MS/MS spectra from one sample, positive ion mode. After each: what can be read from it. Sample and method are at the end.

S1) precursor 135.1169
1) '135.1168': 100 = precursor
2) '107.0855': 94 = C8H11+ loss of C2H4
3) '91.0542': 91 = C7H7+ loss of C3H8
4) '93.0699': 73 = C7H9+ loss of C3H6
5) '88.0393': 69
6) '79.0542': 45 = C6H7+ loss of C4H8
7) '93.0448': 20
8) '118.0651': 20
9) '107.0492': 17
10) '94.0526': 16
11) '90.0549': 13
12) '67.0544': 9 = C5H7+ loss of C5H8
13) '72.0445': 9
14) '74.0600': 8
15) '108.0888': 8
16) '105.0700': 8 = C8H9+ loss of C2H6
17) '81.0699': 7 = C6H9+ loss of C4H6
18) '106.0650': 7
19) '118.0502': 6
20) '94.0730': 5
21) '69.0700': 5 = C5H9+ loss of C5H6
22) '119.0729': 4
23) '84.0316': 4
24) '55.0545': 4
25) '80.0575': 4
26) '106.0731': 4
27) '117.0700': 3
28) '119.0491': 3
Annotation?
Ion formula C10H15+; adduct and structure open. May be an in-source fragment. Confidence 1.00. Retention time: 8 s.

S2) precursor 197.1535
1) '95.0855': 100 = C7H11+
2) '81.0699': 74 = C6H9+
3) '179.0928': 60
4) '85.0285': 43 = C4H5O2+
5) '153.0911': 42 = C9H13O2+ loss of C3H8
6) '161.1325': 40 = C12H17+ loss of 2 H2O
7) '109.1012': 40 = C8H13+ loss of C4H8O2
8) '172.9774': 39
9) '67.0543': 39 = C5H7+
10) '69.0700': 37 = C5H9+
11) '197.1532': 35 = precursor
12) '149.9615': 32
13) '137.0822': 30
14) '119.0857': 26 = C9H11+ loss of C3H10O2
15) '71.0492': 26 = C4H7O+
16) '179.1431': 25 = C12H19O+ loss of H2O
17) '83.0855': 24 = C6H11+
18) '125.9642': 24
19) '93.0699': 24 = C7H9+
20) '55.0546': 23 = C4H7+
21) '71.0856': 22 = C5H11+
22) '57.0702': 22 = C4H9+
23) '155.0926': 21
24) '113.0823': 20
25) '97.1012': 19 = C7H13+
26) '181.0858': 19
27) '99.0804': 19 = C6H11O+ loss of C6H10O
28) '107.0855': 19 = C8H11+ loss of C4H10O2
What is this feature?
Ion formula C12H21O2+; adduct and structure open. Confidence 0.99. Retention time: 9 s.

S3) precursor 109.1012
1) '67.0543': 100 = C5H7+ loss of C3H6
2) '109.1012': 93 = precursor
3) '81.0699': 29 = C6H9+ loss of C2H4
4) '87.0040': 26
5) '80.0576': 16
6) '79.0542': 10 = C6H7+ loss of C2H6
7) '55.0545': 6 = C4H7+ loss of C4H6
8) '68.0577': 6
9) '67.9350': 5
10) '81.0335': 5
11) '77.9988': 4
12) '82.0652': 4
13) '107.0855': 3
14) '80.0502': 3
15) '53.0390': 2
16) '69.0700': 2
What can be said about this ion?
Ion formula C8H13+; adduct and structure open. Confidence 1.00. Retention time: 10 s.

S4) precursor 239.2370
1) '95.0855': 100 = C7H11+
2) '57.0702': 94 = C4H9+
3) '71.0856': 70 = C5H11+
4) '81.0699': 65 = C6H9+
5) '109.1012': 47 = C8H13+
6) '83.0855': 45 = C6H11+
7) '67.0544': 43 = C5H7+
8) '85.1011': 38 = C6H13+
9) '69.0700': 29 = C5H9+
10) '220.0887': 25
11) '125.0153': 24
12) '207.0572': 24
13) '97.1012': 22 = C7H13+
14) '179.0620': 20
15) '123.1168': 15 = C9H15+
16) '55.0545': 14 = C4H7+
17) '96.0888': 9
18) '57.0338': 9 = C3H5O+
19) '222.0866': 9
20) '209.0541': 7
21) '127.0123': 7
22) '121.1012': 6 = C9H13+
23) '85.0647': 6 = C5H9O+
24) '71.0491': 6 = C4H7O+
25) '99.0805': 6 = C6H11O+
26) '181.0589': 6
27) '137.1324': 5 = C10H17+
28) '82.0733': 5
Identity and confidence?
Ion formula C16H31O+; adduct and structure open. Confidence 1.00. Retention time: 10 s.

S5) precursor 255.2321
1) '83.0856': 100 = C6H11+
2) '69.0700': 90 = C5H9+
3) '97.1012': 86 = C7H13+
4) '57.0702': 86 = C4H9+
5) '71.0856': 70 = C5H11+
6) '95.0856': 64 = C7H11+
7) '81.0699': 59 = C6H9+
8) '219.2109': 56 = C16H27+ loss of 2 H2O
9) '135.1168': 47 = C10H15+
10) '109.1012': 39 = C8H13+
11) '55.0546': 37 = C4H7+
12) '121.1012': 37 = C9H13+
13) '85.1012': 36 = C6H13+
14) '237.2213': 34 = C16H29O+ loss of H2O
15) '149.1326': 33
16) '67.0544': 30 = C5H7+
17) '107.0856': 27 = C8H11+
18) '111.1168': 27 = C8H15+
19) '88.0757': 25
20) '123.1168': 24 = C9H15+
21) '163.1482': 24
22) '255.2326': 22 = precursor
23) '97.0649': 21 = C6H9O+
24) '93.0699': 20 = C7H9+
25) '96.0889': 19
26) '111.0803': 19 = C7H11O+
27) '139.1118': 19 = C9H15O+
28) '125.0960': 17 = C8H13O+
What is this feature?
Ion formula C16H31O2+; adduct and structure open. Confidence 1.00. Retention time: 11 s.

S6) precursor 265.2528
1) '265.2526': 100 = precursor
2) '95.0855': 39 = C7H11+
3) '247.2419': 38 = C18H31+ loss of H2O
4) '81.0699': 36 = C6H9+
5) '69.0700': 35 = C5H9+
6) '83.0855': 33 = C6H11+
7) '97.1012': 31 = C7H13+
8) '109.1012': 27 = C8H13+
9) '135.1168': 26 = C10H15+
10) '121.1011': 25 = C9H13+
11) '57.0702': 17 = C4H9+
12) '67.0543': 16 = C5H7+
13) '149.1325': 15 = C11H17+
14) '107.0855': 14 = C8H11+
15) '111.1168': 13 = C8H15+
16) '55.0545': 12 = C4H7+
17) '123.1168': 12 = C9H15+
18) '93.0699': 11 = C7H9+
19) '71.0856': 10 = C5H11+
20) '163.1479': 9 = C12H19+
21) '85.1011': 8 = C6H13+
22) '97.0647': 7 = C6H9O+
23) '151.1482': 7 = C11H19+
24) '248.2457': 7
25) '85.0648': 6 = C5H9O+
26) '137.1325': 6 = C10H17+
27) '111.0803': 6 = C7H11O+
28) '79.0543': 6 = C6H7+
Best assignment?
Ion formula C18H33O+; adduct and structure open. Confidence 1.00. Retention time: 11 s.

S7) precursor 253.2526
1) '95.0855': 100 = C7H11+
2) '81.0699': 65 = C6H9+
3) '83.0855': 63 = C6H11+
4) '109.1012': 61 = C8H13+
5) '97.1012': 43 = C7H13+
6) '69.0700': 33 = C5H9+
7) '67.0543': 29 = C5H7+
8) '123.1168': 28 = C9H15+
9) '57.0702': 21 = C4H9+
10) '55.0546': 18 = C4H7+
11) '71.0856': 14 = C5H11+
12) '111.1169': 14 = C8H15+
13) '253.2529': 12 = precursor
14) '137.1326': 9 = C10H17+
15) '235.2421': 9 = C17H31+ loss of H2O
16) '71.0493': 9 = C4H7O+
17) '96.0889': 8
18) '85.0648': 8 = C5H9O+
19) '99.0806': 8 = C6H11O+
20) '85.1011': 7 = C6H13+
21) '121.1011': 6 = C9H13+
22) '110.1046': 6
23) '217.1949': 6
24) '151.1480': 6 = C11H19+
25) '93.0698': 5 = C7H9+
26) '235.2057': 4
27) '82.0732': 4
28) '135.1169': 4
What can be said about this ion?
Ion formula C17H33O+; adduct and structure open. Confidence 1.00. Retention time: 12 s.

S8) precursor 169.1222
1) '81.0699': 100 = C6H9+ loss of C4H8O2
2) '95.0855': 82 = C7H11+ loss of C3H6O2
3) '67.0543': 66 = C5H7+
4) '109.1012': 46 = C8H13+ loss of C2H4O2
5) '169.1218': 33 = precursor
6) '123.1168': 30 = C9H15+ loss of CH2O2
7) '107.0856': 27 = C8H11+ loss of C2H6O2
8) '146.9615': 27
9) '57.0338': 27 = C3H5O+
10) '128.9507': 27
11) '123.0804': 25 = C8H11O+ loss of C2H6O
12) '151.1117': 25 = C10H15O+ loss of H2O
13) '69.0700': 25 = C5H9+
14) '71.0856': 24 = C5H11+ loss of C5H6O2
15) '133.1012': 24 = C10H13+ loss of 2 H2O
16) '85.0648': 23 = C5H9O+ loss of C5H8O
17) '71.0492': 23 = C4H7O+ loss of C6H10O
18) '85.0284': 23 = C4H5O2+ loss of C6H12
19) '125.0960': 22 = C8H13O+ loss of C2H4O
20) '99.0804': 22 = C6H11O+ loss of C4H6O
21) '71.0128': 21 = C3H3O2+ loss of C7H14
22) '79.0543': 19 = C6H7+ loss of C4H10O2
23) '55.0545': 19 = C4H7+
24) '109.0648': 18 = C7H9O+ loss of C3H8O
25) '139.1118': 18 = C9H15O+ loss of CH2O
26) '57.0702': 18 = C4H9+
27) '83.0491': 18 = C5H7O+ loss of C5H10O
28) '83.0855': 18 = C6H11+ loss of C4H6O2
Which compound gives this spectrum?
Ion formula C10H17O2+; adduct and structure open. Confidence 1.00. Retention time: 12 s.

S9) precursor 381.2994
1) '381.2998': 100 = precursor
2) '95.0855': 40 = C7H11+
3) '69.0700': 36 = C5H9+
4) '83.0855': 34 = C6H11+
5) '81.0699': 31 = C6H9+
6) '97.1012': 26 = C7H13+
7) '109.1012': 21 = C8H13+
8) '67.0544': 17 = C5H7+
9) '265.2526': 17 = C18H33O+
10) '55.0546': 15 = C4H7+
11) '121.1012': 15 = C9H13+
12) '135.1168': 14 = C10H15+
13) '57.0702': 14 = C4H9+
14) '111.1169': 12 = C8H15+
15) '149.1327': 8 = C11H17+
16) '123.1169': 7 = C9H15+
17) '93.0699': 7 = C7H9+
18) '71.0857': 7 = C5H11+
19) '107.0854': 7 = C8H11+
20) '247.2425': 6 = C18H31+
21) '163.1479': 4 = C12H19+
22) '57.0337': 4 = C3H5O+
23) '137.1325': 3 = C10H17+
24) '85.1011': 3 = C6H13+
25) '79.0542': 3 = C6H7+
26) '151.1477': 3 = C11H19+
27) '266.2559': 3
28) '99.0804': 3 = C6H11O+
Best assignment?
Ion formula C23H41O4+; adduct and structure open. Confidence 1.00. Retention time: 13 s.

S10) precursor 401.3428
1) '401.3415': 100 = precursor
2) '383.3312': 31 = C27H43O+ loss of H2O
3) '95.0855': 23 = C7H11+
4) '81.0699': 18 = C6H9+
5) '109.1012': 14 = C8H13+
6) '365.3200': 14 = C27H41+ loss of 2 H2O
7) '175.1119': 12 = C12H15O+
8) '71.0855': 11 = C5H11+
9) '379.7917': 11
10) '83.0854': 10 = C6H11+
11) '356.7739': 10
12) '69.0700': 9 = C5H9+
13) '135.1172': 8 = C10H15+
14) '173.1319': 8 = C13H17+
15) '57.0702': 8 = C4H9+
16) '159.1169': 8 = C12H15+
17) '384.3344': 7
18) '105.0698': 5 = C8H9+
19) '97.1011': 5 = C7H13+
20) '119.0853': 4 = C9H11+
21) '107.0856': 4 = C8H11+
22) '111.1167': 4 = C8H15+
23) '157.1013': 4 = C12H13+
24) '336.8047': 4
25) '163.1118': 4 = C11H15O+
26) '382.3179': 4
27) '205.1951': 4 = C15H25+
28) '253.1944': 4
What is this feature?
Ion formula C27H45O2+; adduct and structure open. Confidence 1.00. Retention time: 13 s.

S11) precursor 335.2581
1) '317.2474': 100 = C21H33O2+ loss of H2O
2) '81.0699': 33 = C6H9+
3) '95.0856': 30 = C7H11+
4) '335.2582': 29 = precursor
5) '318.2503': 27
6) '109.1013': 27 = C8H13+
7) '121.1011': 19 = C9H13+
8) '67.0543': 18 = C5H7+
9) '93.0699': 17 = C7H9+
10) '133.1010': 15 = C10H13+
11) '147.1165': 14 = C11H15+
12) '105.0697': 14 = C8H9+
13) '70.0429': 14
14) '149.1324': 14 = C11H17+
15) '123.1164': 14 = C9H15+
16) '299.2368': 14
17) '119.0854': 13 = C9H11+
18) '57.0701': 12 = C4H9+
19) '135.1171': 12 = C10H15+
20) '107.0858': 12 = C8H11+
21) '91.0539': 11 = C7H7+
22) '161.1325': 8 = C12H17+
23) '69.0700': 7 = C5H9+
24) '289.2515': 7 = C20H33O+ loss of CH2O2
25) '97.1011': 6 = C7H13+
26) '149.0227': 6
27) '145.1014': 5 = C11H13+
28) '123.0803': 5
Best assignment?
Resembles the [M+H-H2O]+ spectrum of FA 20:3 (m/z 289.2526); the precursor differs by +CH2O2. Ion formula C21H35O3+. Treat the relationship as a lead only. Retention time: 14 s.

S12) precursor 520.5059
1) '264.2686': 100 = C18H34N+
2) '180.8943': 96
3) '520.5089': 85 = precursor
4) '502.4975': 78 = C34H64NO+ loss of H2O
5) '90.9766': 63
6) '280.2639': 56 = C18H34NO+
7) '191.0765': 45
8) '164.9203': 43
9) '248.8818': 36
10) '197.9199': 28
11) '503.5025': 27
12) '83.0854': 22 = C6H11+
13) '95.0855': 19 = C7H11+
14) '67.0543': 17 = C5H7+
15) '159.0652': 17
16) '57.0702': 17 = C4H9+
17) '265.2726': 16
18) '282.2789': 16 = C18H36NO+
19) '69.0700': 16 = C5H9+
20) '81.0699': 16 = C6H9+
21) '55.0546': 14 = C4H7+
22) '97.1012': 13 = C7H13+
23) '281.2661': 9
24) '109.1014': 7 = C8H13+
25) '121.1010': 7 = C9H13+
26) '79.0542': 7 = C6H7+
27) '71.0855': 6 = C5H11+
28) '93.0702': 6 = C7H9+
What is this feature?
ceramide; Cer 18:1;O2/16:0; C34H67NO3; [M+H-H2O]+. Retention time: 14 s.

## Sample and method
Instrument: Q Exactive
Preparation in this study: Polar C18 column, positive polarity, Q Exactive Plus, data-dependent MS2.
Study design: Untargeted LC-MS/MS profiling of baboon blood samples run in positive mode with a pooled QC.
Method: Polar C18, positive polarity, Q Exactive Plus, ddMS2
Run type: pooled QC
Title: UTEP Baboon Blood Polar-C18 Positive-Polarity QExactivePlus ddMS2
